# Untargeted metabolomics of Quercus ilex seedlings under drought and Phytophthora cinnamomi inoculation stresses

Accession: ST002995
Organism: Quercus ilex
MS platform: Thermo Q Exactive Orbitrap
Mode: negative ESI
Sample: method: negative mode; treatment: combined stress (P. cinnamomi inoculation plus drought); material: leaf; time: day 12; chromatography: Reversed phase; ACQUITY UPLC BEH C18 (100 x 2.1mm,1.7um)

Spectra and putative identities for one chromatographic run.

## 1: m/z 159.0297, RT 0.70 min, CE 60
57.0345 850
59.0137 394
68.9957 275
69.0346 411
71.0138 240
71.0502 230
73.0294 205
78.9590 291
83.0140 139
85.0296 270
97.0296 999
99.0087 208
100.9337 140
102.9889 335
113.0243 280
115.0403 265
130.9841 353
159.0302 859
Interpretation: Ion formula C6H7O5-; adduct and structure open. (p = 1.00).
Peak assignments: m/z 57.0345 C3H5O-; m/z 59.0137 C2H3O2-; m/z 69.0346 C4H5O- (C2H2O4 lost); m/z 71.0138 C3H3O2- (C3H4O3 lost); m/z 71.0502 C4H7O- (C2O4 lost); m/z 73.0294 C3H5O2- (C3H2O3 lost); m/z 83.0140 C4H3O2- (C2H4O3 lost); m/z 85.0296 C4H5O2- (C2H2O3 lost); m/z 97.0296 C5H5O2- (CH2O3 lost); m/z 99.0087 C4H3O3- (C2H4O2 lost); m/z 113.0243 C5H5O3- (CH2O2 lost); m/z 115.0403 C5H7O3- (CO2 lost); m/z 159.0302 C6H7O5- precursor

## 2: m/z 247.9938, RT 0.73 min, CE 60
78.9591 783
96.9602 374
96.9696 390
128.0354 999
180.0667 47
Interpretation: C5H8NNaO7P-; most likely C5H10NO7P as [M+Na-2H]-. No structure assigned. Likely class: Carboxylic acids and derivatives. Another ion of the same compound would help confirm this. (p = 0.92).
Peak assignments: m/z 78.9591 O3P-; m/z 96.9696 H2O4P-; m/z 128.0354 C5H6NO3-

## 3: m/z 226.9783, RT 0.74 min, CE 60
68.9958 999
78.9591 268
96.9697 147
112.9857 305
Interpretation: Ion formula C4HF6O4-; adduct and structure open. Likely class: Carboxylic acids and derivatives. (p = 0.98).
Peak assignments: m/z 68.9958 CF3-; m/z 112.9857 C2F3O2-

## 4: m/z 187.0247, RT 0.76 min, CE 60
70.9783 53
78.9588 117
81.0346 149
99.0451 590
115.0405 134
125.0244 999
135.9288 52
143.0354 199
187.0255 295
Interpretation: Ion formula C7H7O6-; adduct and structure open. (p = 1.00).
Peak assignments: m/z 81.0346 C5H5O-; m/z 99.0451 C5H7O2- (C2O4 lost); m/z 115.0405 C5H7O3- (C2O3 lost); m/z 125.0244 C6H5O3- (CH2O3 lost); m/z 143.0354 C6H7O4- (CO2 lost); m/z 187.0255 C7H7O6- precursor

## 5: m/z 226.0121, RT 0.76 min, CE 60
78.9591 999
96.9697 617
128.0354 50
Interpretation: C5H9NO7P-; most likely C5H10NO7P as [M-H]-. No structure assigned. Likely class: Carboxylic acids and derivatives. (p = 0.99).
Chance of each structure for C5H10NO7P [M-H]-: gamma-Glutamyl phosphate, NC(CCC(=O)OP(=O)(O)O)C(=O)O (29%); something else (71%)
Peak assignments: m/z 78.9591 O3P-; m/z 96.9697 H2O4P-; m/z 128.0354 C5H6NO3- (H3PO4 lost)

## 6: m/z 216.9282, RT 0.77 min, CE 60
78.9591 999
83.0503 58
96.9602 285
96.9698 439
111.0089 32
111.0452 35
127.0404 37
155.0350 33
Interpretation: Unassigned.

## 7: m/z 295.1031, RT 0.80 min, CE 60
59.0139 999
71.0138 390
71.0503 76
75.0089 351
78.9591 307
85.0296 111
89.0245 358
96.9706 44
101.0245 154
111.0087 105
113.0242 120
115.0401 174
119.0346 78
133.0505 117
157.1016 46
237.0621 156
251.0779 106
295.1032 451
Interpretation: C11H19O9-; most likely C11H20O9 as [M-H]-. No structure assigned. (p = 0.93).
Peak assignments: m/z 59.0139 C2H3O2-; m/z 71.0138 C3H3O2-; m/z 71.0503 C4H7O-; m/z 75.0089 C2H3O3-; m/z 85.0296 C4H5O2-; m/z 89.0245 C3H5O3-; m/z 101.0245 C4H5O3-; m/z 111.0087 C5H3O3-; m/z 113.0242 C5H5O3-; m/z 115.0401 C5H7O3-; m/z 119.0346 C4H7O4-; m/z 133.0505 C5H9O4-; m/z 237.0621 C8H13O8- (C3H6O lost); m/z 251.0779 C9H15O8- (C2H4O lost); m/z 295.1032 C11H19O9- precursor

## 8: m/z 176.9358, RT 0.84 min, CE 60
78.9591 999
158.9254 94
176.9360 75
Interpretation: Not annotated.

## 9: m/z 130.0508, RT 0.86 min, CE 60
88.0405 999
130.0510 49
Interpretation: C5H8NO3-; most likely C5H9NO3 as [M-H]-. No structure assigned. Likely class: Carboxylic acids and derivatives. (p = 0.92).
Chance of each structure for C5H9NO3 [M-H]-: N-acetylalanine, CC(=O)NC(C)C(=O)O (41%); 2-(1-hydroxyethenylamino)propanoic acid, C=C(O)NC(C)C(=O)O (17%); N-Acetyl-beta-alanine, CC(=O)NCCC(=O)O (12%); something else (30%)
Peak assignments: m/z 88.0405 C3H6NO2- (C2H2O lost); m/z 130.0510 C5H8NO3- precursor

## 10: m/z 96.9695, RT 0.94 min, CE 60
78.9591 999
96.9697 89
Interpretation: Ion formula H2O4P-; adduct and structure open. May be an in-source fragment. (p = 0.92).
Peak assignments: m/z 78.9591 O3P- (H2O lost); m/z 96.9697 H2O4P- precursor

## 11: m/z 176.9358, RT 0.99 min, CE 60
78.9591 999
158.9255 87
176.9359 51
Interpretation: No annotation.

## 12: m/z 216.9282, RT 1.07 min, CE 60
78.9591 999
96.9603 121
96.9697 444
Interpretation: No annotation.

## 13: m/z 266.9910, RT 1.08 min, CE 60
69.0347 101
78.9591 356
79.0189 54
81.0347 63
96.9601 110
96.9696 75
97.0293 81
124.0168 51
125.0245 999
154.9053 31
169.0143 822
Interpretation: Ion C7H8O9P-; neutral C7H9O9P, RDBE 4; structure open.
Peak assignments: m/z 69.0347 C4H5O-; m/z 78.9591 O3P-; m/z 79.0189 C5H3O-; m/z 81.0347 C5H5O-; m/z 96.9696 H2O4P-; m/z 97.0293 C5H5O2-; m/z 125.0245 C6H5O3-; m/z 169.0143 C7H5O5- (H3PO4 lost)

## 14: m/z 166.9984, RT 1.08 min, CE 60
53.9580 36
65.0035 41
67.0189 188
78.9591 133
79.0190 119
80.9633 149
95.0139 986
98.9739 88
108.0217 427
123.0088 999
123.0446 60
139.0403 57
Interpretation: C7H3O5-; most likely C7H4O5 as [M-H]-. No structure assigned. (p = 0.95).
Chance of each structure for C7H4O5 [M-H]-: O=C(O)C1=CC(=O)C(=O)C(O)=C1 (10%); O=C(O)C1=CC(=O)C(O)=CC1=O (in silico) (5%); 3-(2,5-dioxofuran-3-yl)prop-2-enoic acid, O=C(O)C=CC1=CC(=O)OC1=O (4%); O=C(O)C1=CC(=O)C2OC2C1=O (in silico) (3%); something else (78%)
Peak assignments: m/z 65.0035 C4HO-; m/z 67.0189 C4H3O- (C3O4 lost); m/z 79.0190 C5H3O- (C2O4 lost); m/z 95.0139 C5H3O2- (C2O3 lost)

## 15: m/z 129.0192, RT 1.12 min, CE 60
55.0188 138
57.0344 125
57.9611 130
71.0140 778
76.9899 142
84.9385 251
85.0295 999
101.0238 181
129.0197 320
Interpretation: Ion formula C5H5O4-; adduct and structure open. (p = 1.00).
Peak assignments: m/z 55.0188 C3H3O- (C2H2O3 lost); m/z 57.0344 C3H5O- (C2O3 lost); m/z 71.0140 C3H3O2- (C2H2O2 lost); m/z 85.0295 C4H5O2- (CO2 lost); m/z 101.0238 C4H5O3- (CO lost); m/z 129.0197 C5H5O4- precursor

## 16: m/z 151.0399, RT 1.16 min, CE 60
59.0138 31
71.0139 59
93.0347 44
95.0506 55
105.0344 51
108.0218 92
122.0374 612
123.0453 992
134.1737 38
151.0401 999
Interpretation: Ion formula C8H7O3-; adduct and structure open. (p = 1.00).
Peak assignments: m/z 71.0139 C3H3O2- (C5H4O lost); m/z 93.0347 C6H5O- (C2H2O2 lost); m/z 95.0506 C6H7O- (C2O2 lost); m/z 105.0344 C7H5O- (CH2O2 lost); m/z 122.0374 C7H6O2-•; m/z 123.0453 C7H7O2- (CO lost); m/z 151.0401 C8H7O3- precursor

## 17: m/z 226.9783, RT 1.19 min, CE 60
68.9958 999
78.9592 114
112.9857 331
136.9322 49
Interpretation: Ion formula C4HF6O4-; adduct and structure open. Likely class: Carboxylic acids and derivatives. (p = 0.98).
Peak assignments: m/z 68.9958 CF3-; m/z 112.9857 C2F3O2-

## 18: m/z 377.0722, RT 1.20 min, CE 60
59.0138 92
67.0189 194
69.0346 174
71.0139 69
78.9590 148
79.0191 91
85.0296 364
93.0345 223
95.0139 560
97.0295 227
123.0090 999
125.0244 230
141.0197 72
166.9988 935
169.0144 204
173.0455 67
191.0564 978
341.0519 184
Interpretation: Ion formula C14H17O12-; adduct and structure open. (p = 0.92).
Peak assignments: m/z 59.0138 C2H3O2-; m/z 67.0189 C4H3O-; m/z 69.0346 C4H5O-; m/z 71.0139 C3H3O2-; m/z 79.0191 C5H3O-; m/z 85.0296 C4H5O2-; m/z 93.0345 C6H5O-; m/z 95.0139 C5H3O2-; m/z 97.0295 C5H5O2-; m/z 125.0244 C6H5O3-; m/z 141.0197 C6H5O4-; m/z 169.0144 C7H5O5-; m/z 173.0455 C7H9O5-; m/z 191.0564 C7H11O6-; m/z 341.0519 C14H13O10- (2 H2O lost)

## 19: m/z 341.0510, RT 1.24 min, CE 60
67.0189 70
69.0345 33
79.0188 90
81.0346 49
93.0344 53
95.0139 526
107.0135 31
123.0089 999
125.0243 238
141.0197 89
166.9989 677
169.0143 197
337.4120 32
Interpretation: Ion formula probably C14H13O10-. (p = 0.81) May be an in-source fragment of 18.
Peak assignments: m/z 67.0189 C4H3O-; m/z 79.0188 C5H3O-; m/z 81.0346 C5H5O-; m/z 93.0344 C6H5O-; m/z 95.0139 C5H3O2-; m/z 125.0243 C6H5O3-; m/z 141.0197 C6H5O4-; m/z 169.0143 C7H5O5-

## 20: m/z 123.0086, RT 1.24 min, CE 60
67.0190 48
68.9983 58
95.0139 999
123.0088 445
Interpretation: C6H3O3-; most likely C6H4O3 as [M-H]-. No structure assigned. (p = 0.98).
Chance of each structure for C6H4O3 [M-H]-: O=C1C=CC(O)=CC1=O (in silico) (11%); cyclohex-4-ene-1,2,3-trione, O=C1C=CCC(=O)C1=O (3%); something else (86%)
Peak assignments: m/z 67.0190 C4H3O- (C2O2 lost); m/z 68.9983 C3HO2- (C3H2O lost); m/z 95.0139 C5H3O2- (CO lost); m/z 123.0088 C6H3O3- precursor

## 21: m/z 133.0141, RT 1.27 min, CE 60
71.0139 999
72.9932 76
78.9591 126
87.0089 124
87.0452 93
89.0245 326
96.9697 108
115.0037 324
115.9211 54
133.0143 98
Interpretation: [M-H]- of C4H6O5. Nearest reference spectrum Malic acid, O=C(O)CC(O)C(=O)O; the fit is partial, so an isomer is as likely. Belongs to Hydroxy acids and derivatives.
Peak assignments: m/z 71.0139 C3H3O2- (CH2O3 lost); m/z 72.9932 C2HO3- (C2H4O2 lost); m/z 87.0089 C3H3O3- (CH2O2 lost); m/z 89.0245 C3H5O3- (CO2 lost); m/z 115.0037 C4H3O4- (H2O lost); m/z 133.0143 C4H5O5- precursor

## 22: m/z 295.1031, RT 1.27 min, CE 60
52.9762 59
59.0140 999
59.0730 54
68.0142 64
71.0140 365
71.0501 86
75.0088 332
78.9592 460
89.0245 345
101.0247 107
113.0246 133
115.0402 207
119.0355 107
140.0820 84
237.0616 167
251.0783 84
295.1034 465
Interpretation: C11H19O9-; most likely C11H20O9 as [M-H]-. No structure assigned. (p = 0.90).
Peak assignments: m/z 59.0140 C2H3O2-; m/z 71.0140 C3H3O2-; m/z 71.0501 C4H7O-; m/z 75.0088 C2H3O3-; m/z 89.0245 C3H5O3-; m/z 101.0247 C4H5O3-; m/z 113.0246 C5H5O3-; m/z 115.0402 C5H7O3-; m/z 119.0355 C4H7O4-; m/z 237.0616 C8H13O8- (C3H6O lost); m/z 251.0783 C9H15O8- (C2H4O lost); m/z 295.1034 C11H19O9- precursor

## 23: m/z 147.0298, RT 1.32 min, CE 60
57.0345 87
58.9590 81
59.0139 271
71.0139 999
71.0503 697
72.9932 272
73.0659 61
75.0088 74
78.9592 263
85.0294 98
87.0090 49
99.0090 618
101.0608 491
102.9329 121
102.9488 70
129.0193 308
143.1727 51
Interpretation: Ion formula C5H7O5-; adduct and structure open. (p = 1.00).
Peak assignments: m/z 57.0345 C3H5O- (C2H2O4 lost); m/z 59.0139 C2H3O2- (C3H4O3 lost); m/z 71.0139 C3H3O2- (C2H4O3 lost); m/z 72.9932 C2HO3- (C3H6O2 lost); m/z 75.0088 C2H3O3- (C3H4O2 lost); m/z 85.0294 C4H5O2- (CH2O3 lost); m/z 87.0090 C3H3O3- (C2H4O2 lost); m/z 99.0090 C4H3O3- (CH4O2 lost); m/z 129.0193 C5H5O4- (H2O lost)

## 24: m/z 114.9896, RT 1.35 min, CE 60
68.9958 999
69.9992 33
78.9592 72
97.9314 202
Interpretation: Unknown.

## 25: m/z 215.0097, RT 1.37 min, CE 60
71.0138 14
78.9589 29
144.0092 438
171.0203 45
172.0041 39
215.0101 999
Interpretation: C10H3N2O4-; most likely C10H4N2O4 as [M-H]-. No structure assigned. (p = 0.99).
Chance of each structure for C10H4N2O4 [M-H]-: pyrrolo[3,4-f]isoindole-1,3,5,7-tetrone, O=c1[nH]c(=O)c2cc3c(=O)[nH]c(=O)c3cc12 (49%); pyrrolo[3,4-e]isoindole-1,3,6,8-tetrone, O=c1[nH]c(=O)c2c1ccc1c(=O)[nH]c(=O)c12 (11%); 3,5-diiminofuro[3,4-f][2]benzofuran-1,7-dione, N=c1oc(=O)c2cc3c(=O)oc(=N)c3cc12 (4%); something else (36%)

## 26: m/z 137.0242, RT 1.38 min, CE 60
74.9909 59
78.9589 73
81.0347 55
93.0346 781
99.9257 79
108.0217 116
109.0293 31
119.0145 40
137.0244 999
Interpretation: Ion formula C7H5O3-; adduct and structure open. Likely class: Benzene and substituted derivatives. (p = 1.00).
Peak assignments: m/z 81.0347 C5H5O- (C2O2 lost); m/z 93.0346 C6H5O- (CO2 lost); m/z 108.0217 C6H4O2-•; m/z 137.0244 C7H5O3- precursor

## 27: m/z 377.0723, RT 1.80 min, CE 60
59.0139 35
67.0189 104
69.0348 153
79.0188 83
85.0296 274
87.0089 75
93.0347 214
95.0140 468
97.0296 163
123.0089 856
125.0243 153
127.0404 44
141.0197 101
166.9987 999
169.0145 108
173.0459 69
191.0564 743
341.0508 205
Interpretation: C14H17O12-; most likely C14H18O12 as [M-H]-. No structure assigned. (p = 0.88).
Peak assignments: m/z 67.0189 C4H3O-; m/z 69.0348 C4H5O-; m/z 79.0188 C5H3O-; m/z 85.0296 C4H5O2-; m/z 87.0089 C3H3O3-; m/z 93.0347 C6H5O-; m/z 95.0140 C5H3O2-; m/z 97.0296 C5H5O2-; m/z 125.0243 C6H5O3-; m/z 127.0404 C6H7O3-; m/z 141.0197 C6H5O4-; m/z 169.0145 C7H5O5-; m/z 173.0459 C7H9O5-; m/z 191.0564 C7H11O6-; m/z 341.0508 C14H13O10- (2 H2O lost)

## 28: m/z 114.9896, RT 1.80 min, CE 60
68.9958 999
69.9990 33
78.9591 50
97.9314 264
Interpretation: No confident match or formula.

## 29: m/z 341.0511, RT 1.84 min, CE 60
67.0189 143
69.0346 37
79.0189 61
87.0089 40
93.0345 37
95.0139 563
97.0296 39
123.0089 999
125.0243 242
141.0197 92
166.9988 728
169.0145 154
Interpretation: Ion formula probably C14H13O10-. (p = 0.81) May be an in-source fragment of 27.
Peak assignments: m/z 67.0189 C4H3O-; m/z 79.0189 C5H3O-; m/z 95.0139 C5H3O2-; m/z 125.0243 C6H5O3-; m/z 141.0197 C6H5O4-; m/z 169.0145 C7H5O5-
